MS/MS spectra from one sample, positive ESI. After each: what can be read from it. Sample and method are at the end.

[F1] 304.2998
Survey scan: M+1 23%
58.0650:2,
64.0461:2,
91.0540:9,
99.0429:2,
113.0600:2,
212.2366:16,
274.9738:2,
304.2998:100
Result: Benzododecinium, CCCCCCCCCCCC[N+](C)(C)Cc1ccccc1 or a close isomer (C21H38N, [M]+). RT 85 s. Energy setting: 30.
Peak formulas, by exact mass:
- 304.2998 C21H38N+ (precursor)
- 212.2366 C14H30N+ (C7H8 lost)
- 91.0540 C7H7+
- 58.0650 C3H8N+
Candidates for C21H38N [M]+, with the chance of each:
- Benzododecinium, CCCCCCCCCCCC[N+](C)(C)Cc1ccccc1 0.92
- something else 0.08

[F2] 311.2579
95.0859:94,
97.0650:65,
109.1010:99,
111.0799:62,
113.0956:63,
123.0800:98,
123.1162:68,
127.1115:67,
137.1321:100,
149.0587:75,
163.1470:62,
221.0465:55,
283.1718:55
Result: Ion formula C19H35O3+; adduct and structure open. RT 85 s. Energy setting: 30.
Peak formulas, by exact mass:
- 163.1470 C12H19+ (C7H16O3 lost)
- 137.1321 C10H17+ (C9H18O3 lost)
- 127.1115 C8H15O+ (C11H20O2 lost)
- 123.1162 C9H15+ (C10H20O3 lost)
- 123.0800 C8H11O+ (C11H24O2 lost)
- 113.0956 C7H13O+ (C12H22O2 lost)
- 111.0799 C7H11O+
- 109.1010 C8H13+
- 97.0650 C6H9O+
- 95.0859 C7H11+

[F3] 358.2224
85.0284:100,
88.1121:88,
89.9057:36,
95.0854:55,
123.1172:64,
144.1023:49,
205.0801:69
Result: Ion formula C18H32NO6+; adduct and structure open. Likely class: Fatty Acyls. RT 87 s. Energy setting: 30.
Peak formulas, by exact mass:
- 144.1023 C7H14NO2+
- 123.1172 C9H15+
- 95.0854 C7H11+
- 88.1121 C5H14N+
- 85.0284 C4H5O2+

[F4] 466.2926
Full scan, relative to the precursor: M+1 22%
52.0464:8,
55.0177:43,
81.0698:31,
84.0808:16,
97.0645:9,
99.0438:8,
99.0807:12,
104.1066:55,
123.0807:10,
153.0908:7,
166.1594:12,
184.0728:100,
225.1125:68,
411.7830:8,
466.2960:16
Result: Lipid: LPC 14:1 (C22H44NO7P, [M+H]+). The chain is known only by its carbons and double bonds. RT 89 s. Energy setting: 30.
Peak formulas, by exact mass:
- 466.2960 C22H45NO7P+ (precursor)
- 225.1125 C12H17O4+
- 184.0728 C5H15NO4P+
- 166.1594 C11H20N+
- 153.0908 C9H13O2+
- 123.0807 C8H11O+
- 104.1066 C5H14NO+
- 99.0807 C6H11O+
- 99.0438 C5H7O2+
- 97.0645 C6H9O+
- 84.0808 C5H10N+
- 81.0698 C6H9+
- 55.0177 C3H3O+

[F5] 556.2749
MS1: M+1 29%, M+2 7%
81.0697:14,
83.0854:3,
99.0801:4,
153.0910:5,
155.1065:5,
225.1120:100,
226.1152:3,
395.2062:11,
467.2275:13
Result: C27H42NO11+; most likely C27H38O11 as [M+NH4]+. No structure assigned. RT 92 s. Energy setting: 30.
Peak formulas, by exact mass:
- 467.2275 C24H35O9+ (C3H7NO2 lost)
- 395.2062 C21H31O7+ (C6H11NO4 lost)
- 225.1120 C12H17O4+
- 155.1065 C9H15O2+
- 153.0910 C9H13O2+
- 99.0801 C6H11O+
- 81.0697 C6H9+
Candidates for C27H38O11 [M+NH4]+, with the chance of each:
- C=CC(=O)OCC(CC)(COCCC(=O)OCC(CC)(COC(=O)C=C)COC(=O)C=C)COC(=O)C=C 0.46
- C=CC(=O)OCCC(=O)OCC(CC)(COCC(CC)(COC(=O)C=C)COC(=O)C=C)COC(=O)C=C (in silico) 0.04
- something else 0.50

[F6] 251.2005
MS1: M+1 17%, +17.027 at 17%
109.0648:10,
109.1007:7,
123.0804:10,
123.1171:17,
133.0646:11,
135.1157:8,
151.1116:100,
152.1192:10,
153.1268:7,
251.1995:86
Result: Ion formula C16H27O2+; adduct and structure open. RT 94 s. Energy setting: 30.
Peak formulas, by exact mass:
- 251.1995 C16H27O2+ (precursor)
- 153.1268 C10H17O+ (C6H10O lost)
- 151.1116 C10H15O+ (C6H12O lost)
- 135.1157 C10H15+ (C6H12O2 lost)
- 133.0646 C9H9O+ (C7H18O lost)
- 123.1171 C9H15+ (C7H12O2 lost)
- 123.0804 C8H11O+ (C8H16O lost)
- 109.1007 C8H13+ (C8H14O2 lost)
- 109.0648 C7H9O+ (C9H18O lost)

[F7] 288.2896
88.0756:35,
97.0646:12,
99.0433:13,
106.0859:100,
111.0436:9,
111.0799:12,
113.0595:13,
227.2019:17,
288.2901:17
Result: Ion formula C17H38NO2+; adduct and structure open. RT 95 s. Energy setting: 30.
Peak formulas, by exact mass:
- 288.2901 C17H38NO2+ (precursor)
- 111.0799 C7H11O+ (C10H27NO lost)
- 97.0646 C6H9O+ (C11H29NO lost)

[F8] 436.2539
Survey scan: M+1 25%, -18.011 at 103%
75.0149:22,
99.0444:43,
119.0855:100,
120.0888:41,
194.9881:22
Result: Not annotated. RT 99 s. Energy setting: 30.

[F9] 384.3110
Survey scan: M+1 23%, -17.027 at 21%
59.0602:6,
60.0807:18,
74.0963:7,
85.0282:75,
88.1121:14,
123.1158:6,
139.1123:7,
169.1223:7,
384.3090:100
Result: Ion formula C22H42NO4+; adduct and structure open. RT 101 s. Energy setting: 30.
Peak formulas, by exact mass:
- 384.3090 C22H42NO4+ (precursor)
- 169.1223 C10H17O2+
- 139.1123 C9H15O+
- 123.1158 C9H15+
- 88.1121 C5H14N+
- 85.0282 C4H5O2+
- 74.0963 C4H12N+
- 60.0807 C3H10N+

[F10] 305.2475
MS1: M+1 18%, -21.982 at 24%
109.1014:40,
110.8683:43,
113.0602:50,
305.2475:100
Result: Ion formula C20H33O2+; adduct and structure open. RT 107 s. Energy setting: 30.
Peak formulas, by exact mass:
- 305.2475 C20H33O2+ (precursor)
- 113.0602 C6H9O2+ (C14H24 lost)
- 109.1014 C8H13+ (C12H20O2 lost)
Candidates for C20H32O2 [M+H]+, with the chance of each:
- CC(C)=CCCC(C)=CCOC(=O)C1C(C=C(C)C)C1(C)C 0.18
- something else 0.82

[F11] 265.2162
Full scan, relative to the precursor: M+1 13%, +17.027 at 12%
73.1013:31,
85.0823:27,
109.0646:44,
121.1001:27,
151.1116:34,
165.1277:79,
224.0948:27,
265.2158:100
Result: Ion formula C17H29O2+; adduct and structure open. RT 108 s. Energy setting: 30.
Peak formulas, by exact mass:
- 265.2158 C17H29O2+ (precursor)
- 165.1277 C11H17O+ (C6H12O lost)
- 151.1116 C10H15O+ (C7H14O lost)
- 121.1001 C9H13+ (C8H16O2 lost)
- 109.0646 C7H9O+ (C10H20O lost)
- 73.1013 C5H13+ (C12H16O2 lost)

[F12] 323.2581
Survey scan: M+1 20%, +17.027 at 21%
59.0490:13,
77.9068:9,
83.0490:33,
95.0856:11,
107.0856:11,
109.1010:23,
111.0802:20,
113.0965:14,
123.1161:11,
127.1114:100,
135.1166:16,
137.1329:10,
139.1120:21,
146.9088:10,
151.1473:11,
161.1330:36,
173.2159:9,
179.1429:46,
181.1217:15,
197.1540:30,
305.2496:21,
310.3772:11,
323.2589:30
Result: Ion formula C20H35O3+; adduct and structure open. RT 109 s. Energy setting: 30.
Peak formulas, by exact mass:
- 323.2589 C20H35O3+ (precursor)
- 197.1540 C12H21O2+ (C8H14O lost)
- 181.1217 C11H17O2+ (C9H18O lost)
- 179.1429 C12H19O+ (C8H16O2 lost)
- 161.1330 C12H17+ (C8H18O3 lost)
- 151.1473 C11H19+ (C9H16O3 lost)
- 139.1120 C9H15O+ (C11H20O2 lost)
- 137.1329 C10H17+ (C10H18O3 lost)
- 135.1166 C10H15+ (C10H20O3 lost)
- 127.1114 C8H15O+ (C12H20O2 lost)
- 123.1161 C9H15+
- 113.0965 C7H13O+
- 111.0802 C7H11O+
- 109.1010 C8H13+
- 107.0856 C8H11+
- 95.0856 C7H11+
- 83.0490 C5H7O+
- 59.0490 C3H7O+

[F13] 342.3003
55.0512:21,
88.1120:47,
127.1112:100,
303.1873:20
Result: Ion formula C20H40NO3+; adduct and structure open. RT 112 s. Energy setting: 30.
Peak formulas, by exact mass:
- 127.1112 C8H15O+
- 88.1120 C5H14N+

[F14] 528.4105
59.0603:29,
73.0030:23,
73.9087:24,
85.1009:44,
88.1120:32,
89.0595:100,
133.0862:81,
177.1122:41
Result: Ion formula C26H58NO9+; adduct and structure open. RT 112 s. Energy setting: 30.
Peak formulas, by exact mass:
- 177.1122 C8H17O4+
- 133.0862 C6H13O3+
- 89.0595 C4H9O2+
- 85.1009 C6H13+

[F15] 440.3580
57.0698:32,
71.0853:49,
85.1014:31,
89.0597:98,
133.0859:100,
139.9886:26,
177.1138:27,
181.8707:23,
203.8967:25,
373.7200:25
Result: Ion formula C22H50NO7+; adduct and structure open. RT 113 s. Energy setting: 30.
Peak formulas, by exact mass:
- 177.1138 C11H15NO+•
- 133.0859 C6H13O3+
- 89.0597 C4H9O2+
- 85.1014 C6H13+
- 71.0853 C5H11+
- 57.0698 C4H9+

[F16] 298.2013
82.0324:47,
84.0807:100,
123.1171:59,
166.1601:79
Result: Ion formula C16H28NO4+; adduct and structure open. RT 113 s. Energy setting: 30.
Peak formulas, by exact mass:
- 123.1171 C9H15+ (C7H13NO4 lost)
- 84.0807 C5H10N+

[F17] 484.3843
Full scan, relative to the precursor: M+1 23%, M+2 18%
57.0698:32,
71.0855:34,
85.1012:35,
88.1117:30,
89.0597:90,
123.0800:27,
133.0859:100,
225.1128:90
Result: Ion formula C24H54NO8+; adduct and structure open. Likely class: Organooxygen compounds. RT 113 s. Energy setting: 30.
Peak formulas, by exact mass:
- 225.1128 C12H17O4+
- 133.0859 C6H13O3+
- 123.0800 C8H11O+
- 89.0597 C4H9O2+
- 85.1012 C6H13+
- 71.0855 C5H11+
- 57.0698 C4H9+

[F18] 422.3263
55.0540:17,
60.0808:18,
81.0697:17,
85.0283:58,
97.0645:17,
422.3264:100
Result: Ion formula C25H44NO4+; adduct and structure open. RT 113 s. Energy setting: 30.
Peak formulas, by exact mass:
- 422.3264 C25H44NO4+ (precursor)
- 97.0645 C6H9O+
- 85.0283 C4H5O2+
- 81.0697 C6H9+
- 60.0808 C3H10N+
- 55.0540 C4H7+

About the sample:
Source: Caenorhabditis elegans
MS platform: Thermo Orbitrap ID-X Tribrid
Genotype: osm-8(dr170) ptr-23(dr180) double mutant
Medium: NGM plates with OP50, 51 mM NaCl
Time: day 1 adult
Method: positive mode lipidomics, C18
Material: whole worms (day 1 adults)
Run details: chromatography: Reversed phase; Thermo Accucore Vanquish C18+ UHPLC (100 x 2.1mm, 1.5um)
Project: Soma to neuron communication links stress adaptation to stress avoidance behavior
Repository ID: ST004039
